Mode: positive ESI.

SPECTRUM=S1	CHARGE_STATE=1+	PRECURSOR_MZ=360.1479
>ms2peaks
72.045=0.05 (C3H6NO+)
148.076=0.43 (C9H10NO+)
149.080=0.07
177.103=0.05 (C10H13N2O+)
181.053=0.17 (C9H10ClN2+)
182.037=1.00 (C9H9ClNO+)
183.041=0.04
195.069=0.28 (C10H12ClN2+)
205.098=0.14 (C11H13N2O2+)
315.090=0.33 (C17H16ClN2O2+)
316.093=0.03
360.148=0.21 (C19H23ClN3O2+ (precursor))
ID: Likely formula C19H22ClN3O2 ([M+H]+, ion C19H23ClN3O2+). Likely class: Benzene and substituted derivatives. Elutes at 741 s.

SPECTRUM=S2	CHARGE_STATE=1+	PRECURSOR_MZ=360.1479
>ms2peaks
72.045=0.05 (C3H6NO+)
148.076=0.34 (C9H10NO+)
149.080=0.06
177.103=0.05 (C10H13N2O+)
181.053=0.13 (C9H10ClN2+)
182.037=1.00 (C9H9ClNO+)
183.041=0.05
195.069=0.30 (C10H12ClN2+)
205.098=0.12 (C11H13N2O2+)
315.090=0.32 (C17H16ClN2O2+)
360.149=0.20 (C19H23ClN3O2+ (precursor))
ID: Likely formula C19H22ClN3O2 ([M+H]+, ion C19H23ClN3O2+). Elutes at 738 s.

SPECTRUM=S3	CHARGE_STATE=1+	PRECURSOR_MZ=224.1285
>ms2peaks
148.076=0.20 (C9H10NO+)
151.063=0.07 (C8H9NO2+•)
152.071=0.05 (C8H10NO2+)
166.087=0.40 (C9H12NO2+)
167.090=0.02
167.994=0.04
209.105=0.09 (C11H15NO3+•)
224.129=1.00 (C12H18NO3+ (precursor))
ID: Ion formula C12H18NO3+; adduct and structure open. Elutes at 761 s.

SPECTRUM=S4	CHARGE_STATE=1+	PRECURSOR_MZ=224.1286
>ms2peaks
148.076=0.20 (C9H10NO+)
151.063=0.07 (C8H9NO2+•)
152.071=0.05 (C8H10NO2+)
166.087=0.41 (C9H12NO2+)
167.090=0.02
167.994=0.03
209.105=0.09 (C11H15NO3+•)
224.129=1.00 (C12H18NO3+ (precursor))
ID: Ion formula C12H18NO3+; adduct and structure open. Elutes at 758 s.

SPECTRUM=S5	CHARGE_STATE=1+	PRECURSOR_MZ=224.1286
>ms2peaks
148.076=0.22 (C9H10NO+)
151.063=0.07 (C8H9NO2+•)
152.071=0.06 (C8H10NO2+)
166.087=0.39 (C9H12NO2+)
167.090=0.02
167.994=0.05
209.105=0.08 (C11H15NO3+•)
224.129=1.00 (C12H18NO3+ (precursor))
ID: Ion formula C12H18NO3+; adduct and structure open. Elutes at 762 s.

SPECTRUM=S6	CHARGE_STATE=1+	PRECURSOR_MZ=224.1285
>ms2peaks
148.076=0.20 (C9H10NO+)
149.079=0.01
151.063=0.06 (C8H9NO2+•)
152.071=0.06 (C8H10NO2+)
166.087=0.38 (C9H12NO2+)
167.090=0.02
167.994=0.02
209.105=0.09 (C11H15NO3+•)
224.129=1.00 (C12H18NO3+ (precursor))
ID: Ion formula C12H18NO3+; adduct and structure open. Likely class: Benzene and substituted derivatives. Elutes at 756 s.

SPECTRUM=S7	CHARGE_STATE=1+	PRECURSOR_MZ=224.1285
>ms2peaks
148.076=0.22 (C9H10NO+)
149.079=0.01
151.063=0.06 (C8H9NO2+•)
152.071=0.06 (C8H10NO2+)
166.087=0.40 (C9H12NO2+)
167.090=0.02
167.994=0.02
209.105=0.09 (C11H15NO3+•)
224.129=1.00 (C12H18NO3+ (precursor))
ID: Ion formula C12H18NO3+; adduct and structure open. Elutes at 757 s.

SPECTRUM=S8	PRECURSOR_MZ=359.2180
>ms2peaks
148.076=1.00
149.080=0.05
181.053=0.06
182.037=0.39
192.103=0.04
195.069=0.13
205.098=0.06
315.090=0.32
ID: Unknown. Elutes at 729 s.

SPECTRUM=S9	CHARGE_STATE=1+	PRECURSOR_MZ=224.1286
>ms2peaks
148.076=0.21 (C9H10NO+)
151.063=0.06 (C8H9NO2+•)
152.071=0.06 (C8H10NO2+)
166.087=0.39 (C9H12NO2+)
167.090=0.02
167.994=0.02
209.105=0.09 (C11H15NO3+•)
224.129=1.00 (C12H18NO3+ (precursor))
ID: Ion formula C12H18NO3+; adduct and structure open. Likely class: Benzene and substituted derivatives. Elutes at 758 s.

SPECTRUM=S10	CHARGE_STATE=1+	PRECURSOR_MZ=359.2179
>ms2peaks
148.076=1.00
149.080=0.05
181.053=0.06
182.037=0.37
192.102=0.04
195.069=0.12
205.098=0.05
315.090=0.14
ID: No confident match or formula. Elutes at 726 s.

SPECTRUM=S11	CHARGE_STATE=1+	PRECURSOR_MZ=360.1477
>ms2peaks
72.045=0.05 (C3H6NO+)
148.076=0.45 (C9H10NO+)
149.080=0.05
177.103=0.04 (C10H13N2O+)
181.053=0.15 (C9H10ClN2+)
182.037=1.00 (C9H9ClNO+)
183.041=0.05
195.069=0.28 (C10H12ClN2+)
205.098=0.12 (C11H13N2O2+)
315.090=0.30 (C17H16ClN2O2+)
360.148=0.20 (C19H23ClN3O2+ (precursor))
ID: Likely formula C19H22ClN3O2 ([M+H]+, ion C19H23ClN3O2+). Elutes at 736 s.

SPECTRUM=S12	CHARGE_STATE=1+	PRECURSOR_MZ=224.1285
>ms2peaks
148.076=0.21 (C9H10NO+)
151.063=0.07 (C8H9NO2+•)
152.071=0.06 (C8H10NO2+)
166.087=0.39 (C9H12NO2+)
167.090=0.03
167.994=0.02
209.105=0.09 (C11H15NO3+•)
224.129=1.00 (C12H18NO3+ (precursor))
ID: Ion formula C12H18NO3+; adduct and structure open. Likely class: Benzene and substituted derivatives. Elutes at 756 s.

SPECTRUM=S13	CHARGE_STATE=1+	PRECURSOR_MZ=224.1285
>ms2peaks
148.076=0.22 (C9H10NO+)
149.080=0.01
151.063=0.07 (C8H9NO2+•)
152.071=0.06 (C8H10NO2+)
166.087=0.38 (C9H12NO2+)
167.090=0.02
167.994=0.04
209.105=0.09 (C11H15NO3+•)
224.129=1.00 (C12H18NO3+ (precursor))
ID: Ion formula C12H18NO3+; adduct and structure open. Elutes at 759 s.

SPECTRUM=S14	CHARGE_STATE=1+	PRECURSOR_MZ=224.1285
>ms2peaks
148.076=0.20 (C9H10NO+)
151.063=0.08 (C8H9NO2+•)
152.071=0.05 (C8H10NO2+)
166.087=0.40 (C9H12NO2+)
167.090=0.02
167.994=0.03
209.105=0.08 (C11H15NO3+•)
224.129=1.00 (C12H18NO3+ (precursor))
ID: Ion formula C12H18NO3+; adduct and structure open. Likely class: Benzene and substituted derivatives. Elutes at 760 s.

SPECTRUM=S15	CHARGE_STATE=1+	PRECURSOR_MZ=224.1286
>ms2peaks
148.076=0.21 (C9H10NO+)
151.063=0.08 (C8H9NO2+•)
152.071=0.05 (C8H10NO2+)
166.087=0.41 (C9H12NO2+)
167.090=0.02
167.994=0.05
209.105=0.09 (C11H15NO3+•)
224.129=1.00 (C12H18NO3+ (precursor))
ID: Ion formula C12H18NO3+; adduct and structure open. Elutes at 762 s.

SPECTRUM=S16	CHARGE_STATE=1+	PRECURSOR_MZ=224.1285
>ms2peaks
148.076=0.23 (C9H10NO+)
151.063=0.08 (C8H9NO2+•)
152.071=0.05 (C8H10NO2+)
166.087=0.44 (C9H12NO2+)
167.090=0.02
167.994=0.03
209.105=0.09 (C11H15NO3+•)
224.129=1.00 (C12H18NO3+ (precursor))
ID: Ion formula C12H18NO3+; adduct and structure open. Likely class: Benzene and substituted derivatives. Elutes at 760 s.

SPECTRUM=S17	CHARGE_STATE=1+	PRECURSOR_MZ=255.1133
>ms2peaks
89.060=0.02
97.065=0.01 (C6H9O+)
106.066=0.02 (C7H8N+)
113.060=0.01 (C6H9O2+)
121.101=0.01
123.081=0.02 (C8H11O+)
137.097=0.02
148.076=0.19 (C9H10NO+)
149.080=0.04
151.063=0.03 (C8H9NO2+•)
166.066=0.01 (C12H8N+)
166.087=0.04 (C9H12NO2+)
167.074=0.01
167.090=0.01
168.082=0.01 (C12H10N+)
169.089=0.02
179.107=0.04
183.105=0.02
184.113=0.05 (C13H14N+)
196.100=0.03 (C13H12N2+•)
209.108=0.01 (C14H13N2+)
210.055=0.01 (C13H8NO2+)
210.116=0.06 (C14H14N2+•)
211.064=0.01
211.122=0.01
227.095=0.03 (C14H13NO2+•)
228.102=0.02
237.103=0.01 (C15H13N2O+)
240.090=0.06 (C14H12N2O2+•)
241.097=0.01
255.114=1.00 (C15H15N2O2+ (precursor))
ID: Ion formula C15H15N2O2+; adduct and structure open. Elutes at 718 s.

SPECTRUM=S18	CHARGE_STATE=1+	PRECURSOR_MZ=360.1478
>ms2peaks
72.045=0.06 (C3H6NO+)
148.076=0.24 (C9H10NO+)
149.080=0.04
177.103=0.05 (C10H13N2O+)
181.053=0.16 (C9H10ClN2+)
182.037=1.00 (C9H9ClNO+)
183.041=0.06
195.069=0.30 (C10H12ClN2+)
205.098=0.11 (C11H13N2O2+)
315.090=0.32 (C17H16ClN2O2+)
316.093=0.03
360.148=0.21 (C19H23ClN3O2+ (precursor))
ID: Likely formula C19H22ClN3O2 ([M+H]+, ion C19H23ClN3O2+). Elutes at 735 s.

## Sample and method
Source given for the study: environmental samples
Method: hydroxyl derivatization
Material: fracking fluid
Title: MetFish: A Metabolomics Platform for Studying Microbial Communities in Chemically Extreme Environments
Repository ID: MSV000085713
